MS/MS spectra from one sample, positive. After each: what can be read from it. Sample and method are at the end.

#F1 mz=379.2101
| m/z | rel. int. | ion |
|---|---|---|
| 95.0489 | 17 | C6H7O+ |
| 95.0853 | 11 | C7H11+ |
| 107.0852 | 14 | C8H11+ |
| 119.0853 | 12 | C9H11+ |
| 121.1009 | 10 |  |
| 123.0437 | 46 | C7H7O2+ |
| 134.0961 | 22 |  |
| 141.0543 | 10 | C7H9O3+ |
| 145.1008 | 11 | C11H13+ |
| 147.1164 | 14 | C11H15+ |
| 180.1014 | 43 |  |
| 201.0904 | 14 | C13H13O2+ |
| 203.1425 | 19 | C14H19O+ |
| 221.1523 | 11 | C14H21O2+ |
| 279.1736 | 10 | C20H23O+ |
| 297.1838 | 17 | C20H25O2+ loss of CH6O4 |
| 307.1681 | 13 | C21H23O2+ loss of H8O4 |
| 315.1945 | 13 | C20H27O3+ loss of CH2O2 + H2O |
| 325.1787 | 26 | C21H25O3+ loss of 3 H2O |
| 343.1891 | 68 | C21H27O4+ loss of 2 H2O |
| 361.1990 | 35 | C21H29O5+ loss of H2O |
| 379.2082 | 100 | C21H31O6+ (precursor) |
Result: C21H31O6+; most likely C21H30O6 as [M+H]+. No structure assigned. It comes off at 265 s.

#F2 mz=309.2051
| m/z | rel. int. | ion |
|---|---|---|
| 67.0542 | 19 | C5H7+ |
| 71.0490 | 16 | C4H7O+ |
| 79.0540 | 15 | C6H7+ |
| 81.0697 | 33 | C6H9+ |
| 93.0697 | 23 | C7H9+ |
| 95.0489 | 36 | C6H7O+ |
| 95.0853 | 22 | C7H11+ |
| 109.0645 | 72 | C7H9O+ |
| 119.0853 | 25 | C9H11+ |
| 121.1008 | 37 |  |
| 123.0801 | 18 | C8H11O+ |
| 135.1164 | 20 | C10H15+ |
| 137.0594 | 100 | C8H9O2+ |
| 144.0440 | 26 |  |
| 145.1008 | 17 | C11H13+ |
| 147.0800 | 15 | C10H11O+ |
| 205.1217 | 17 | C13H17O2+ |
| 223.1321 | 23 | C13H19O3+ loss of C5H10O |
| 255.1737 | 16 | C18H23O+ loss of 3 H2O |
| 273.1842 | 37 | C18H25O2+ loss of 2 H2O |
| 291.1953 | 35 | C18H27O3+ loss of H2O |
| 309.2096 | 18 |  |
Result: Composition C18H29O4+; not identified further. It comes off at 267 s.

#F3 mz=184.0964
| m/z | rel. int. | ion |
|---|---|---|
| 67.0542 | 3 | C5H7+ |
| 72.0806 | 5 | C4H10N+ |
| 81.0696 | 7 | C6H9+ |
| 83.0489 | 3 | C5H7O+ |
| 93.0696 | 5 | C7H9+ loss of C2H5NO3 |
| 97.0645 | 5 | C6H9O+ loss of C3H5NO2 |
| 107.0852 | 4 | C8H11+ loss of CH3NO3 |
| 109.1009 | 5 | C8H13+ loss of CHNO3 |
| 111.0800 | 4 | C7H11O+ loss of C2H3NO2 |
| 121.0644 | 4 | C8H9O+ loss of CH5NO2 |
| 121.1008 | 3 |  |
| 124.0753 | 3 | C7H10NO+ loss of C2H4O2 |
| 125.0593 | 33 | C7H9O2+ loss of C2H5NO |
| 133.1007 | 7 |  |
| 139.0749 | 44 | C8H11O2+ loss of CH3NO |
| 142.0494 | 4 | C6H8NO3+ loss of C3H6 |
| 142.0858 | 4 | C7H12NO2+ loss of C2H2O |
| 151.1113 | 5 |  |
| 157.0856 | 6 | C8H13O3+ loss of HCN |
| 166.0856 | 12 | C9H12NO2+ loss of H2O |
| 167.0697 | 25 | C9H11O3+ loss of NH3 |
| 184.0961 | 100 | C9H14NO3+ (precursor) |
Result: Composition C9H14NO3+; not identified further. It comes off at 268 s.

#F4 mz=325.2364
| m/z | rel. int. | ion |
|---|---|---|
| 67.0541 | 35 | C5H7+ |
| 81.0696 | 100 | C6H9+ |
| 85.0645 | 30 | C5H9O+ |
| 91.0539 | 36 | C7H7+ |
| 93.0696 | 63 | C7H9+ |
| 95.0852 | 82 | C7H11+ |
| 99.0437 | 34 |  |
| 99.0801 | 46 | C6H11O+ |
| 105.0695 | 47 | C8H9+ |
| 107.0852 | 49 | C8H11+ |
| 119.0852 | 56 | C9H11+ |
| 121.1008 | 68 |  |
| 131.0851 | 38 | C10H11+ |
| 133.1007 | 65 | C10H13+ |
| 135.1163 | 33 | C10H15+ |
| 145.1007 | 40 | C11H13+ |
| 147.1163 | 53 | C11H15+ |
| 159.1163 | 42 | C12H15+ |
| 161.1319 | 32 | C12H17+ |
| 239.1785 | 36 |  |
| 257.1891 | 32 |  |
| 275.1995 | 37 |  |
Result: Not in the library, but it fragments like Dihydrotestosterone (CC12CCC3C(CCC4CC(=O)CCC43C)C1CCC2O) offset by +34.0055 = +H2O2. So [M+H]+ of C19H32O4. Reads as two hydroxyls across a double bond. The formula is firmer than the structure. It comes off at 268 s.

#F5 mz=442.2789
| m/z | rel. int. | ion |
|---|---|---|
| 68.0494 | 13 | C4H6N+ |
| 86.0961 | 6 | C5H12N+ |
| 97.1009 | 8 | C7H13+ |
| 112.0754 | 5 | C6H10NO+ |
| 114.0546 | 59 | C5H8NO2+ |
| 125.0957 | 11 | C8H13O+ |
| 128.0702 | 9 | C6H10NO2+ |
| 142.0858 | 40 | C7H12NO2+ |
| 156.0650 | 92 | C7H10NO3+ |
| 158.0806 | 21 | C7H12NO3+ |
| 189.1115 | 7 | C9H17O4+ |
| 256.1534 | 68 | C13H22NO4+ |
| 257.1566 | 5 |  |
| 266.1743 | 15 | C15H24NO3+ |
| 293.2112 | 7 | C18H29O3+ |
| 312.1794 | 52 | C16H26NO5+ |
| 328.1740 | 8 | C16H26NO6+ |
| 396.2724 | 19 | C22H38NO5+ loss of CH2O2 |
| 407.2563 | 11 |  |
| 424.2662 | 10 |  |
| 425.2669 | 15 |  |
| 442.2780 | 100 | C23H40NO7+ (precursor) |
Result: Ion formula probably C23H40NO7+. It comes off at 268 s.

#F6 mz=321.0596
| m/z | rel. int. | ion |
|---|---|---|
| 81.0697 | 10 |  |
| 93.0696 | 10 | C7H9+ |
| 119.0852 | 9 |  |
| 121.1008 | 9 |  |
| 133.1008 | 9 |  |
| 137.0594 | 12 | C8H9O2+ |
| 145.1008 | 12 |  |
| 161.0955 | 10 |  |
| 163.1112 | 13 |  |
| 187.1112 | 9 |  |
| 219.0645 | 11 | C12H11O4+ |
| 231.0645 | 100 | C13H11O4+ loss of C2H2O4 |
| 233.0800 | 10 | C13H13O4+ loss of C2O4 |
| 247.1684 | 10 |  |
| 253.1579 | 12 |  |
| 271.1685 | 18 |  |
| 277.0699 | 37 | C14H13O6+ loss of CO2 |
| 277.1418 | 9 |  |
| 285.1476 | 11 |  |
| 303.0487 | 35 | C15H11O7+ loss of H2O |
| 303.1578 | 13 |  |
| 321.0590 | 32 | C15H13O8+ (precursor) |
Result: C15H13O8+; most likely C15H12O8 as [M+H]+. No structure assigned. It comes off at 268 s.
Possible structures for C15H12O8 [M+H]+ (probability): alternarian acid, COc1cc(O)c(C(=O)O)c(-c2c(C)cc(C(=O)O)oc2=O)c1 9%; Alternatain B, COc1cc(O)c(C(=O)O)c(-c2cc(=O)oc(C(=O)O)c2C)c1 5%; none of these 86%

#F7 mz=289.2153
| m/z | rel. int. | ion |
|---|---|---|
| 81.0697 | 18 | C6H9+ |
| 91.0539 | 10 | C7H7+ |
| 93.0696 | 15 | C7H9+ |
| 95.0853 | 22 | C7H11+ |
| 105.0696 | 17 | C8H9+ |
| 107.0852 | 13 | C8H11+ |
| 109.1009 | 12 | C8H13+ |
| 119.0853 | 18 | C9H11+ |
| 121.1009 | 18 |  |
| 131.0852 | 12 | C10H11+ |
| 133.1008 | 27 | C10H13+ |
| 145.1008 | 14 | C11H13+ |
| 147.1164 | 31 | C11H15+ |
| 159.1163 | 17 | C12H15+ |
| 161.1319 | 14 | C12H17+ |
| 173.1320 | 13 | C13H17+ |
| 175.1112 | 11 | C12H15O+ |
| 207.1374 | 10 | C13H19O2+ loss of C6H10 |
| 215.1788 | 20 | C16H23+ loss of C3H6O2 |
| 239.1788 | 20 | C18H23+ loss of CH6O2 |
| 257.1892 | 26 | C18H25O+ loss of CH4O |
| 289.2150 | 100 | C19H29O2+ (precursor) |
Result: Composition C19H29O2+; not identified further. It comes off at 269 s.

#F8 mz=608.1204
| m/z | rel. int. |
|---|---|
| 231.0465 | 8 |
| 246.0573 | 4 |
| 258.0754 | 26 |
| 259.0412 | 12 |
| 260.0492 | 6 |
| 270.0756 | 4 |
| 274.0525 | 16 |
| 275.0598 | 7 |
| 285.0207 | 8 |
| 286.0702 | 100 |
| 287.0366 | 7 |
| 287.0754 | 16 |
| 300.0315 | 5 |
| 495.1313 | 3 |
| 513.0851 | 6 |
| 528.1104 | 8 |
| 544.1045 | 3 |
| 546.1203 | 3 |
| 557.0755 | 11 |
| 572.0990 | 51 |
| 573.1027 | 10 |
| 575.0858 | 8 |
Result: Unknown. It comes off at 270 s.

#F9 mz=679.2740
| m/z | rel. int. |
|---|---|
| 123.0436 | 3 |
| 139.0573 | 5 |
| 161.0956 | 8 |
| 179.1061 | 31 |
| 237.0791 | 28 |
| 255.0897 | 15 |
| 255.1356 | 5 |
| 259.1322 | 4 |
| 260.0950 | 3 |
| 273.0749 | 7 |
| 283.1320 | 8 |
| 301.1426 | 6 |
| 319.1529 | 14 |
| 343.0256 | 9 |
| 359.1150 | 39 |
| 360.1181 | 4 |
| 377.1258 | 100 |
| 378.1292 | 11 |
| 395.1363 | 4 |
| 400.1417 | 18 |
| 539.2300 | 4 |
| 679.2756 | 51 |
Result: Unknown. It comes off at 272 s.

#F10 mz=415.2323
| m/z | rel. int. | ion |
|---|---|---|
| 58.0652 | 100 | C3H8N+ |
| 86.0961 | 8 | C5H12N+ |
| 115.0862 | 6 | C5H11N2O+ |
| 132.0803 | 10 | C9H10N+ |
| 171.1485 | 25 | C9H19N2O+ |
| 188.0701 | 4 | C11H10NO2+ |
| 189.1015 | 14 | C11H13N2O+ |
| 199.1435 | 17 | C10H19N2O2+ |
| 210.1594 | 5 | C11H20N3O+ |
| 217.0964 | 16 | C12H13N2O2+ |
| 238.1541 | 13 | C12H20N3O2+ |
| 256.1799 | 23 | C16H22N3+ |
| 284.1748 | 3 | C17H22N3O+ |
| 301.1535 | 3 | C17H21N2O3+ |
| 302.1490 | 16 | C16H20N3O3+ |
| 312.1694 | 54 | C18H22N3O2+ |
| 313.1728 | 6 |  |
| 330.1798 | 14 | C18H24N3O3+ loss of C4H7NO |
| 358.0366 | 7 |  |
| 358.2111 | 10 | C20H28N3O3+ loss of C2H3NO |
| 369.0520 | 4 |  |
| 415.2335 | 22 | C22H31N4O4+ (precursor) |
Result: C22H30N4O4, seen as [M+H]+. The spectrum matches Tentoxin, CC(C)CC1NC(=O)C(C)N(C)C(=O)CNC(=O)C(=Cc2ccccc2)N(C)C1=O (MSI level 2). No standard was run, so an isomer is possible. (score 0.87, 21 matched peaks). It comes off at 272 s.

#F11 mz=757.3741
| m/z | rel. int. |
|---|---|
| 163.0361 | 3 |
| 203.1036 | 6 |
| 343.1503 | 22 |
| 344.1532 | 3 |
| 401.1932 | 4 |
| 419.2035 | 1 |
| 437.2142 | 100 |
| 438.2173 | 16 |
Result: Unassigned. It comes off at 274 s.

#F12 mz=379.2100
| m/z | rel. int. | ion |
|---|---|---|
| 81.0697 | 30 | C6H9+ |
| 93.0697 | 25 | C7H9+ |
| 95.0489 | 32 | C6H7O+ |
| 95.0853 | 43 | C7H11+ |
| 107.0853 | 40 | C8H11+ |
| 109.1009 | 27 | C8H13+ |
| 119.0852 | 27 | C9H11+ |
| 121.0645 | 27 | C8H9O+ |
| 121.1009 | 26 |  |
| 123.0437 | 100 | C7H7O2+ |
| 139.0386 | 41 | C7H7O3+ |
| 145.1008 | 26 | C11H13+ |
| 147.1164 | 25 | C11H15+ |
| 201.0906 | 27 | C13H13O2+ |
| 201.1269 | 22 | C14H17O+ |
| 203.1426 | 22 | C14H19O+ |
| 219.1372 | 46 | C14H19O2+ |
| 297.1840 | 30 | C20H25O2+ loss of CH6O4 |
| 325.1790 | 40 | C21H25O3+ loss of 3 H2O |
| 343.1891 | 48 | C21H27O4+ loss of 2 H2O |
| 361.1989 | 46 | C21H29O5+ loss of H2O |
| 379.2089 | 72 | C21H31O6+ (precursor) |
Result: Composition C21H31O6+; not identified further. It comes off at 275 s.

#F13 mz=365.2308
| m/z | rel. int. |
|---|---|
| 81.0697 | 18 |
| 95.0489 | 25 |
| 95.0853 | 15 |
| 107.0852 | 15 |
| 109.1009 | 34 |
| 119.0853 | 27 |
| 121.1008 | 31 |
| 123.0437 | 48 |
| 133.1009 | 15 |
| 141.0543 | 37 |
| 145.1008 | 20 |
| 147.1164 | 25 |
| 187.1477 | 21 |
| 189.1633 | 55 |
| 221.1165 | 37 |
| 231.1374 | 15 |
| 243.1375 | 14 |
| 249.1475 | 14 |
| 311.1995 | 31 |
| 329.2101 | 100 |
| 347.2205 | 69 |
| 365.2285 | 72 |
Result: No confident match or formula. It comes off at 276 s.

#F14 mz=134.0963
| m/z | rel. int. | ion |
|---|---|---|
| 55.0180 | 2 |  |
| 55.0543 | 1 |  |
| 67.0542 | 2 | C5H7+ loss of C4H5N |
| 79.0540 | 10 | C6H7+ loss of C3H5N |
| 81.0696 | 1 | C6H9+ loss of C3H3N |
| 91.0539 | 6 | C7H7+ loss of C2H5N |
| 92.0573 | 1 |  |
| 93.0696 | 9 | C7H9+ loss of C2H3N |
| 95.0489 | 1 |  |
| 105.0696 | 13 | C8H9+ loss of CH3N |
| 106.0648 | 2 | C7H8N+ loss of C2H4 |
| 106.0729 | 2 |  |
| 107.0489 | 2 |  |
| 107.0852 | 7 | C8H11+ loss of HCN |
| 117.0692 | 1 | C9H9+ loss of NH3 |
| 119.0726 | 17 | C8H9N+• |
| 120.0758 | 1 |  |
| 134.0959 | 100 | C9H12N+ (precursor) |
Result: Composition C9H12N+; not identified further. It comes off at 278 s.

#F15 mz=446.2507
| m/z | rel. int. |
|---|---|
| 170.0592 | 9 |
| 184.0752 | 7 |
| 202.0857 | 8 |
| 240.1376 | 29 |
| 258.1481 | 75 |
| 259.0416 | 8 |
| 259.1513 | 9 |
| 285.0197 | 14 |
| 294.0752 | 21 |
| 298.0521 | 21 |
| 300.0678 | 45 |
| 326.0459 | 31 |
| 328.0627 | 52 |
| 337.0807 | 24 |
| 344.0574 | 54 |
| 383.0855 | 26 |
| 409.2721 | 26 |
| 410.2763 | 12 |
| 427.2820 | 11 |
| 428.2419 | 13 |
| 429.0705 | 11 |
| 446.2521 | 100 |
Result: Unassigned. It comes off at 280 s.

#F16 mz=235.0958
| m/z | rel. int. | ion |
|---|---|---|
| 81.0697 | 4 | C6H9+ |
| 93.0696 | 5 | C7H9+ |
| 95.0852 | 4 | C7H11+ |
| 107.0852 | 5 | C8H11+ |
| 119.0852 | 6 | C9H11+ |
| 121.1009 | 5 |  |
| 161.0956 | 11 | C11H13O+ loss of C2H2O3 |
| 161.1320 | 8 |  |
| 174.0670 | 6 | C11H10O2+• |
| 175.0749 | 18 | C11H11O2+ loss of C2H4O2 |
| 175.1477 | 5 |  |
| 185.0592 | 9 | C12H9O2+ loss of CH6O2 |
| 185.1321 | 4 |  |
| 189.0905 | 18 | C12H13O2+ loss of CH2O2 |
| 191.0697 | 53 | C11H11O3+ loss of C2H4O |
| 192.0732 | 4 |  |
| 193.0491 | 4 | C10H9O4+ loss of C3H6 |
| 203.1425 | 5 |  |
| 217.0853 | 54 | C13H13O3+ loss of H2O |
| 217.1174 | 6 |  |
| 218.0891 | 4 |  |
| 235.0957 | 100 | C13H15O4+ (precursor) |
Result: C13H15O4+; most likely C13H14O4 as [M+H]+. No structure assigned. It comes off at 280 s.

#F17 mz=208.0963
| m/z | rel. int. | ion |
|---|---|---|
| 55.0544 | 33 | C4H7+ |
| 59.0492 | 6 | C3H7O+ |
| 80.0493 | 20 | C5H6N+ |
| 83.0489 | 18 | C5H7O+ |
| 84.9595 | 3 |  |
| 93.0697 | 3 |  |
| 94.0649 | 5 | C6H8N+ |
| 101.0595 | 66 | C5H9O2+ |
| 108.0441 | 100 | C6H6NO+ |
| 109.0475 | 4 |  |
| 120.0805 | 42 | C8H10N+ loss of C3H4O3 |
| 122.0597 | 34 | C7H8NO+ loss of C4H6O2 |
| 134.0960 | 6 | C9H12N+ loss of C2H2O3 |
| 147.1164 | 3 |  |
| 148.0752 | 18 | C9H10NO+ loss of C2H4O2 |
| 150.0909 | 22 | C9H12NO+ loss of C2H2O2 |
| 162.0908 | 22 | C10H12NO+ loss of CH2O2 |
| 178.0856 | 2 |  |
| 180.1014 | 57 | C10H14NO2+ loss of CO |
| 181.1049 | 4 |  |
| 190.0854 | 3 |  |
| 208.0963 | 35 | C11H14NO3+ (precursor) |
Result: Composition C11H14NO3+; not identified further. It comes off at 283 s.
Possible structures (probability): 5-[2-formyl-5-(hydroxymethyl)pyrrol-1-yl]pentanoic acid, O=Cc1ccc(CO)n1CCCCC(=O)O as [M+H-H2O]+ (in silico) 6%; CC(C)C1C(=O)OCc2ccc(C=O)n21 as [M+H]+ 6%; CC(CC(=O)O)Cn1c(C=O)ccc1CO as [M+H-H2O]+ (in silico) 3%; none of these 85%

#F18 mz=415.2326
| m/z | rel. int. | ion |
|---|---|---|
| 58.0653 | 100 | C3H8N+ |
| 86.0961 | 7 | C5H12N+ |
| 115.0863 | 5 | C5H11N2O+ |
| 132.0804 | 11 | C9H10N+ |
| 143.0810 | 3 | C6H11N2O2+ |
| 171.1487 | 27 | C9H19N2O+ |
| 188.0547 | 3 |  |
| 188.0704 | 4 | C11H10NO2+ |
| 189.1018 | 16 | C11H13N2O+ |
| 199.1436 | 18 | C10H19N2O2+ |
| 210.1595 | 4 | C11H20N3O+ |
| 217.0966 | 16 | C12H13N2O2+ |
| 238.1543 | 13 | C12H20N3O2+ |
| 256.1801 | 24 | C16H22N3+ |
| 284.1750 | 4 | C17H22N3O+ |
| 301.1536 | 3 | C17H21N2O3+ |
| 302.1493 | 17 | C16H20N3O3+ |
| 312.1697 | 65 | C18H22N3O2+ |
| 313.1731 | 7 |  |
| 330.1802 | 16 | C18H24N3O3+ loss of C4H7NO |
| 358.2114 | 12 | C20H28N3O3+ loss of C2H3NO |
| 415.2275 | 21 |  |
Result: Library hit: Tentoxin; C22H30N4O4; [M+H]+; CC(C)CC1NC(=O)C(C)N(C)C(=O)CNC(=O)C(=Cc2ccccc2)N(C)C1=O. Isomers are not excluded. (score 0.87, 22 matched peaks). It comes off at 283 s.

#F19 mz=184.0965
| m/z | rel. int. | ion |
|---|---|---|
| 67.0542 | 5 | C5H7+ |
| 81.0697 | 10 | C6H9+ |
| 93.0696 | 8 | C7H9+ loss of C2H5NO3 |
| 97.0646 | 5 | C6H9O+ loss of C3H5NO2 |
| 105.0696 | 5 | C8H9+ loss of CH5NO3 |
| 107.0852 | 8 | C8H11+ loss of CH3NO3 |
| 109.1009 | 12 | C8H13+ loss of CHNO3 |
| 111.0801 | 5 | C7H11O+ loss of C2H3NO2 |
| 123.0437 | 6 | C7H7O2+ loss of C2H7NO |
| 123.1165 | 6 |  |
| 125.0594 | 34 | C7H9O2+ loss of C2H5NO |
| 133.1008 | 21 |  |
| 139.0750 | 45 | C8H11O2+ loss of CH3NO |
| 141.0542 | 72 | C7H9O3+ loss of C2H5N |
| 142.0578 | 9 |  |
| 151.1113 | 13 |  |
| 153.0905 | 5 |  |
| 157.0855 | 7 | C8H13O3+ loss of HCN |
| 165.0905 | 8 |  |
| 166.0852 | 11 | C9H12NO2+ loss of H2O |
| 167.0698 | 25 | C9H11O3+ loss of NH3 |
| 184.0960 | 100 | C9H14NO3+ (precursor) |
Result: Composition C9H14NO3+; not identified further. It comes off at 284 s.

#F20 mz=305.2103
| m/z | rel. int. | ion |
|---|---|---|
| 58.0653 | 38 |  |
| 79.0541 | 37 | C6H7+ |
| 81.0697 | 60 | C6H9+ |
| 93.0697 | 51 | C7H9+ |
| 105.0696 | 37 | C8H9+ |
| 109.0645 | 54 | C7H9O+ |
| 113.0594 | 100 | C6H9O2+ |
| 119.0853 | 39 | C9H11+ |
| 121.1009 | 36 |  |
| 134.0961 | 51 |  |
| 135.1164 | 30 | C10H15+ |
| 137.0594 | 67 | C8H9O2+ |
| 145.1008 | 46 | C11H13+ |
| 147.1164 | 39 | C11H15+ |
| 159.1164 | 47 | C12H15+ |
| 161.1321 | 68 | C12H17+ |
| 163.1113 | 30 | C11H15O+ |
| 255.1737 | 31 | C18H23O+ loss of CH6O2 |
| 273.1841 | 36 | C18H25O2+ loss of CH4O |
| 287.1637 | 30 |  |
| 287.1999 | 31 | C19H27O2+ loss of H2O |
| 305.2106 | 45 | C19H29O3+ (precursor) |
Result: Composition C19H29O3+; not identified further. It comes off at 286 s.

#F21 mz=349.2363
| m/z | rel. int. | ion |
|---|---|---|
| 81.0697 | 55 | C6H9+ |
| 85.0646 | 22 | C5H9O+ |
| 95.0489 | 29 | C6H7O+ |
| 95.0853 | 33 | C7H11+ |
| 99.0802 | 20 | C6H11O+ |
| 107.0852 | 17 | C8H11+ |
| 109.1009 | 38 | C8H13+ |
| 121.1008 | 15 |  |
| 123.0437 | 48 | C7H7O2+ |
| 135.1164 | 14 | C10H15+ |
| 141.0542 | 33 | C7H9O3+ |
| 185.0957 | 20 | C13H13O+ |
| 203.1061 | 21 | C13H15O2+ |
| 209.1894 | 37 | C14H25O+ |
| 213.1268 | 12 |  |
| 221.1165 | 53 | C13H17O3+ |
| 225.1269 | 12 |  |
| 251.1631 | 14 | C15H23O3+ loss of C6H10O |
| 295.2047 | 15 | C21H27O+ loss of 3 H2O |
| 313.2153 | 34 | C21H29O2+ loss of 2 H2O |
| 331.2257 | 38 | C21H31O3+ loss of H2O |
| 349.2361 | 100 | C21H33O4+ (precursor) |
Result: Composition C21H33O4+; not identified further. It comes off at 288 s.

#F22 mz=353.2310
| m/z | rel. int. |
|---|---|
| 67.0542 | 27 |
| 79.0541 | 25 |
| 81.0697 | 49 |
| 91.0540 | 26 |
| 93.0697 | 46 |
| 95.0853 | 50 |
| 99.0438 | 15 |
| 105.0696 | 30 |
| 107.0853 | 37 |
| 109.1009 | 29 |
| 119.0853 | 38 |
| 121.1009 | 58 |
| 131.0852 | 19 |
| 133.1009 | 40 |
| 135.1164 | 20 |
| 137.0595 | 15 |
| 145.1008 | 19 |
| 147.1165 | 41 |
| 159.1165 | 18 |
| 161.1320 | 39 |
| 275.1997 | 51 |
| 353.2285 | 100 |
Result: No confident match or formula. It comes off at 289 s.

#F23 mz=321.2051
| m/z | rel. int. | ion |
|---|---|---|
| 79.0540 | 9 | C6H7+ |
| 81.0697 | 16 | C6H9+ |
| 85.0646 | 20 | C5H9O+ |
| 91.0540 | 7 | C7H7+ |
| 93.0696 | 15 | C7H9+ |
| 95.0489 | 7 | C6H7O+ |
| 95.0852 | 8 | C7H11+ |
| 97.0645 | 11 | C6H9O+ |
| 109.0645 | 56 | C7H9O+ |
| 117.0695 | 6 | C9H9+ |
| 119.0852 | 13 | C9H11+ |
| 121.0645 | 15 | C8H9O+ |
| 133.1008 | 13 | C10H13+ |
| 137.0594 | 100 | C8H9O2+ |
| 137.0955 | 11 | C9H13O+ |
| 143.0851 | 9 | C11H11+ |
| 147.0800 | 7 | C10H11O+ |
| 161.0956 | 38 | C11H13O+ |
| 231.0645 | 5 |  |
| 271.1686 | 8 | C18H23O2+ loss of CH6O2 |
| 289.1790 | 9 | C18H25O3+ loss of CH4O |
| 321.2049 | 33 | C19H29O4+ (precursor) |
Result: Composition C19H29O4+; not identified further. It comes off at 290 s.

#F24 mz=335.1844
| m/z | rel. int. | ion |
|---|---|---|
| 95.0489 | 65 | C6H7O+ |
| 121.1009 | 37 |  |
| 123.0437 | 93 | C7H7O2+ |
| 125.0593 | 16 | C7H9O2+ |
| 145.1008 | 22 | C11H13+ |
| 155.0699 | 44 | C8H11O3+ |
| 161.0956 | 41 | C11H13O+ |
| 163.1113 | 100 | C11H15O+ |
| 175.1112 | 20 | C12H15O+ |
| 179.1063 | 19 | C11H15O2+ |
| 181.1218 | 65 | C11H17O2+ |
| 221.1319 | 16 | C17H17+ |
| 225.1267 | 25 | C16H17O+ |
| 239.1424 | 34 | C17H19O+ loss of C2H8O4 |
| 249.1266 | 20 | C18H17O+ loss of CH10O4 |
| 257.0802 | 91 |  |
| 257.1529 | 50 | C17H21O2+ loss of C2H6O3 |
| 267.1372 | 66 | C18H19O2+ loss of CH8O3 |
| 285.1477 | 66 | C18H21O3+ loss of CH6O2 |
| 303.1582 | 27 | C18H23O4+ loss of CH4O |
| 317.1735 | 52 | C19H25O4+ loss of H2O |
| 335.1838 | 89 | C19H27O5+ (precursor) |
Result: C19H27O5+; most likely C19H26O5 as [M+H]+. No structure assigned. It comes off at 291 s.
Possible structures for C19H26O5 [M+H]+ (probability): Methyl nortricycloalternarate, COC(=O)CCC(C)C1=CCC2(C)OC3=C(CC12)C(=O)CCC3O 6%; COC1CCC(=O)C2=C1OC1(C)CC=C(C(C)CCC(=O)O)C1C2 (in silico) 4%; none of these 90%

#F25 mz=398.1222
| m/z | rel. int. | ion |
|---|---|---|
| 84.0441 | 10 | C4H6NO+ |
| 102.0547 | 11 | C4H8NO2+ |
| 105.0697 | 4 | C8H9+ |
| 119.0853 | 5 | C9H11+ |
| 152.0338 | 16 | C7H6NO3+ |
| 159.1164 | 7 | C12H15+ |
| 170.0443 | 14 | C7H8NO4+ |
| 173.1319 | 15 |  |
| 188.0549 | 34 | C7H10NO5+ |
| 201.1632 | 8 |  |
| 219.0646 | 11 | C12H11O4+ |
| 227.1788 | 5 |  |
| 229.1944 | 12 |  |
| 320.0906 | 100 | C19H14NO4+ loss of C2H6O3 |
| 321.0939 | 13 |  |
| 334.1063 | 17 | C20H16NO4+ loss of CH2O2 + H2O |
| 344.0907 | 7 | C21H14NO4+ loss of 3 H2O |
| 362.1011 | 58 | C21H16NO5+ loss of 2 H2O |
| 363.1043 | 9 |  |
| 370.2365 | 8 |  |
| 380.1119 | 5 | C21H18NO6+ loss of H2O |
| 380.2205 | 5 |  |
Result: Composition C21H20NO7+; not identified further. It comes off at 291 s.

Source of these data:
Organism: Alternaria
Instrument: Q Exactive
Material: fungal culture extract
Extract: ethyl acetate
Method: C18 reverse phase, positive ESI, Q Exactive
Time: 3 weeks
Dataset: Chemical and Genetic Fungal Diversity
Keywords: LCMS, ALTERNARIA
